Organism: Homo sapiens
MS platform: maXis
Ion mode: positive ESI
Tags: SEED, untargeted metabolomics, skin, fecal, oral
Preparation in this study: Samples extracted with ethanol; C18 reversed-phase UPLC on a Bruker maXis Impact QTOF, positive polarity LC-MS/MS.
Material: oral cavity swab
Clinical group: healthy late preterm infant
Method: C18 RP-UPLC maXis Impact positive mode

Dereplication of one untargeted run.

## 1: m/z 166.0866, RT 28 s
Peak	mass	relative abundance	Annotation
1	121.084	8
2	120.081	100	C8H10N+ phenylalanine immonium
3	118.066	2	C8H8N+
4	107.049	2
5	105.045	11
6	104.058	9
7	103.054	75	C8H7+
8	103.033	2
9	95.048	6
10	93.070	8	C7H9+ (piece *Cc1ccccc1)
11	91.055	8	C7H7+ benzyl/tropylium
12	79.053	4
13	77.039	4
Neutral formula C9H11NO2 ([M+H]+); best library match Phenylalanine, SMILES NC(Cc1ccccc1)C(=O)O. Belongs to Carboxylic acids and derivatives.

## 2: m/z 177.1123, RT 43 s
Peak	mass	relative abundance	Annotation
1	141.090	9
2	123.082	7	C8H11O+
3	115.006	5
4	105.045	5
5	98.067	7
6	97.065	100	C6H9O+
7	95.085	15	C7H11+
8	81.070	15	C6H9+
9	79.054	12	C6H7+
Likely formula C8H16O4 ([M+H]+, ion C8H17O4+). (p = 0.98).
Structure candidates for C8H16O4 [M+H]+, most likely first: 0.14 CC(O)C1(O)CCC(O)OC1C (in silico); 0.10 2,4,6-trimethyloxane-3,4,5-triol, CC1OC(C)C(O)C(C)(O)C1O; 0.76 none of these

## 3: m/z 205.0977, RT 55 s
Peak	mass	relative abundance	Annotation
1	188.071	12	C11H10NO2+
2	178.999	3
3	170.061	18	C11H8NO+
4	160.078	5
5	159.093	18	C10H11N2+ tryptophan immonium
6	155.060	7
7	147.062	5
8	146.060	96	C9H8NO+
9	145.084	5
10	144.080	43	C10H10N+
11	143.074	47	C10H9N+•
12	142.065	26	C10H8N+
13	141.056	3
14	132.081	33	C9H10N+ (piece *Cc1c[nH]c2ccccc12)
15	130.065	16	C9H8N+ indolylmethyl (quinolinium)
16	119.068	8
17	118.065	100	C8H8N+ (piece *c1c[nH]c2ccccc12)
18	117.068	15
19	116.061	4
20	115.054	13	C9H7+
21	107.084	2
22	105.034	5
23	91.055	9	C7H7+
[M+H]+, C11H12N2O2, NC(Cc1c[nH]c2ccccc12)C(=O)O, Tryptophan [level 2] Stereochemistry is not determined. Class: Organoheterocyclic compounds / Indoles and derivatives.

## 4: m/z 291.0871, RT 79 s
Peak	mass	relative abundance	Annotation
1	245.035	3
2	215.020	4
3	207.066	15	C11H11O4+
4	189.054	6	C11H9O3+
5	181.044	3
6	179.071	7	C10H11O3+
7	165.054	7
8	163.075	4
9	163.033	5
10	161.060	15	C10H9O2+
11	153.056	6
12	147.044	36	C9H7O2+
13	143.048	5
14	140.042	6
15	139.039	100	C7H7O3+
16	135.043	5
17	124.049	7
18	123.044	54	C7H7O2+
19	119.086	3
20	119.049	6	C8H7O+
21	111.044	3
22	105.035	7
Putatively epicatechin (C15H14O6, [M+H]+): Oc1cc(O)c2c(c1)OC(c1ccc(O)c(O)c1)C(O)C2 Could also be 3`,4,4`,5,7-Pentahydroxyflavan (Oc1cc(O)c2c(c1)OC(c1ccc(O)c(O)c1)CC2O). Class: Flavonoids.

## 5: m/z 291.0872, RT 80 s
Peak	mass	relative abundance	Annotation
1	215.022	2
2	208.069	3
3	207.066	10	C11H11O4+
4	189.054	4	C11H9O3+
5	181.048	2
6	179.070	5	C10H11O3+
7	165.054	8	C9H9O3+
8	163.041	2
9	161.061	16	C10H9O2+
10	151.038	3
11	149.056	2
12	148.051	3
13	147.045	29	C9H7O2+
14	143.050	6	C10H7O+
15	140.044	9
16	139.039	100	C7H7O3+
17	137.023	2	C7H5O3+
18	124.046	5
19	123.044	75	C7H7O2+
20	119.047	5
21	111.046	2
22	105.035	2
23	95.049	3
Putatively epicatechin (C15H14O6, [M+H]+): Oc1cc(O)c2c(c1)OC(c1ccc(O)c(O)c1)C(O)C2 The spectrum does not separate it from 3`,4,4`,5,7-Pentahydroxyflavan (Oc1cc(O)c2c(c1)OC(c1ccc(O)c(O)c1)CC2O). Class: Flavonoids.

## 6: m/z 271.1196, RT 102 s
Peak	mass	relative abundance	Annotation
1	271.119	100	precursor
2	254.094	8	C14H12N3O2+
3	245.036	8
4	229.117	10
5	228.114	70	C13H14N3O+
6	227.009	4
7	226.098	10	C13H12N3O+
8	215.023	3
9	213.078	4	C11H9N4O+
10	212.071	36	C13H10NO2+
11	211.083	6
12	209.073	5
13	203.021	3
14	197.015	5
15	186.093	10
16	184.079	10
17	183.030	4
18	169.064	9	C10H7N3+•
19	156.082	8	C11H10N+
20	149.060	5	C9H9O2+
21	147.047	4
22	139.038	16	C5H5N3O2+•
23	128.985	5
24	123.044	8	C7H7O2+
25	110.976	4
26	105.033	7	C7H5O+
Likely formula C14H14N4O2 ([M+H]+, ion C14H15N4O2+). (p = 0.71)

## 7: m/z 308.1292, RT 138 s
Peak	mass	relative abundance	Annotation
1	308.130	52	precursor
2	306.166	3
3	216.074	10
4	215.071	100	C13H11O3+
5	197.061	14	C13H9O2+
6	187.077	9	C12H11O2+
7	173.062	4
8	169.065	4
9	159.081	5	C11H11O+
10	105.033	4	C7H5O+
11	94.065	3
Formula only (level 4): ion C19H18NO3+; adduct uncertain.

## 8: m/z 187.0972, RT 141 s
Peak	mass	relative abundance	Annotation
1	155.034	6
2	153.055	13	C8H9O3+
3	139.040	9	C7H7O3+
4	128.942	7
5	127.039	10	C6H7O3+
6	125.059	14
7	124.085	14
8	123.080	100	C8H11O+
9	118.944	8
10	111.045	6	C6H7O2+
11	106.073	6
12	105.070	15	C8H9+
13	105.044	11
14	97.064	6
15	96.090	13
16	95.086	73	C7H11+
17	95.050	13	C6H7O+
18	95.013	8	C5H3O2+
19	93.070	10	C7H9+
20	81.069	39	C6H9+
21	79.055	34	C6H7+
22	67.053	8
Likely formula C9H14O4 ([M+H]+, ion C9H15O4+). (p = 0.96)

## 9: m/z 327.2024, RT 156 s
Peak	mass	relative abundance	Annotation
1	325.168	28
2	325.122	5
3	309.179	6
4	307.151	5
5	239.139	8
6	221.129	7
7	213.025	5
8	211.070	5
9	199.003	5
10	183.080	5
11	177.113	18	C8H17O4+ (piece *CCOCCOCCOCCO)
12	163.075	7	C10H11O2+
13	133.087	70	C6H13O3+ (piece *CCOCCOCCO)
14	109.064	5	C7H9O+
15	107.070	5	C4H11O3+ (piece *OCCOCCO)
16	105.034	7	C7H5O+
17	89.060	100	C4H9O2+ (piece *CCOCCO)
heptaethylene glycol, OCCOCCOCCOCCOCCOCCOCCO; C14H30O8, [M+H]+. No standard was run. Likely class: Organooxygen compounds. (p = 0.95).
Structure candidates for C14H30O8 [M+H]+, most likely first: 0.95 heptaethylene glycol, OCCOCCOCCOCCOCCOCCOCCO; 0.05 none of these

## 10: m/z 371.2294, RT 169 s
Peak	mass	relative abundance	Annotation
1	369.188	3
2	205.039	3
3	177.114	15
4	134.091	3
5	133.086	57	C6H13O3+ (piece *CCOCCOCCO)
6	107.072	3
7	90.061	4
8	89.060	100	C4H9O2+ (piece *CCOCCO)
9	87.045	2
Octaethylene glycol, OCCOCCOCCOCCOCCOCCOCCOCCO; C16H34O9, [M+H]+. No standard was run. Likely class: Organooxygen compounds. (p = 0.92).
Structure candidates for C16H34O9 [M+H]+, most likely first: 0.92 Octaethylene glycol, OCCOCCOCCOCCOCCOCCOCCOCCO; 0.08 none of these

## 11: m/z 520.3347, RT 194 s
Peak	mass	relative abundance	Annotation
1	503.310	15	C22H47O12+
2	337.107	8
3	307.152	14
4	303.091	5
5	295.154	5
6	293.137	10
7	291.124	6
8	283.153	8
9	281.137	6
10	279.157	4
11	277.109	4
12	267.161	8	C15H23O4+
13	265.138	4
14	265.107	7	C14H17O5+
15	261.109	6
16	247.084	4
17	221.139	7	C10H21O5+ (piece *CCOCCOCCOCCOCCO)
18	219.102	9	C13H15O3+
19	181.051	4
20	177.114	25	C8H17O4+ (piece *CCOCCOCCOCCO)
21	175.094	4
22	134.090	4
23	133.087	100	C6H13O3+ (piece *CCOCCOCCO)
24	131.070	5	C6H11O3+
25	103.039	11	C4H7O3+
26	89.060	75	C4H9O2+ (piece *CCOCCO)
27	87.044	5	C4H7O2+
28	73.064	5	C4H9O+
undecaethylene glycol, OCCOCCOCCOCCOCCOCCOCCOCCOCCOCCOCCO; C22H46O12, [M+NH4]+. No standard was run. Likely class: Organooxygen compounds. (p = 0.92).
Structure candidates for C22H46O12 [M+NH4]+, most likely first: 0.92 undecaethylene glycol, OCCOCCOCCOCCOCCOCCOCCOCCOCCOCCOCCO; 0.08 none of these

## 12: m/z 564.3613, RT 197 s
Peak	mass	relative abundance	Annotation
1	564.360	5	precursor
2	548.338	6
3	547.334	21	C24H51O13+
4	503.310	3
5	309.192	2	C14H29O7+ (piece *CCOCCOCCOCCOCCOCCOCCO)
6	265.166	4	C12H25O6+ (piece *CCOCCOCCOCCOCCOCCO)
7	221.140	7	C10H21O5+ (piece *CCOCCOCCOCCOCCO)
8	178.117	3
9	177.113	44	C8H17O4+ (piece *CCOCCOCCOCCO)
10	175.098	5	C8H15O4+
11	134.089	7
12	133.087	100	C6H13O3+ (piece *CCOCCOCCO)
13	131.071	5	C6H11O3+
14	90.063	3
15	89.060	60	C4H9O2+ (piece *CCOCCO)
16	87.045	4	C4H7O2+
Putatively dodecaethylene glycol (C24H50O13, [M+NH4]+): OCCOCCOCCOCCOCCOCCOCCOCCOCCOCCOCCOCCO. Belongs to Organic oxygen compounds / Organooxygen compounds.
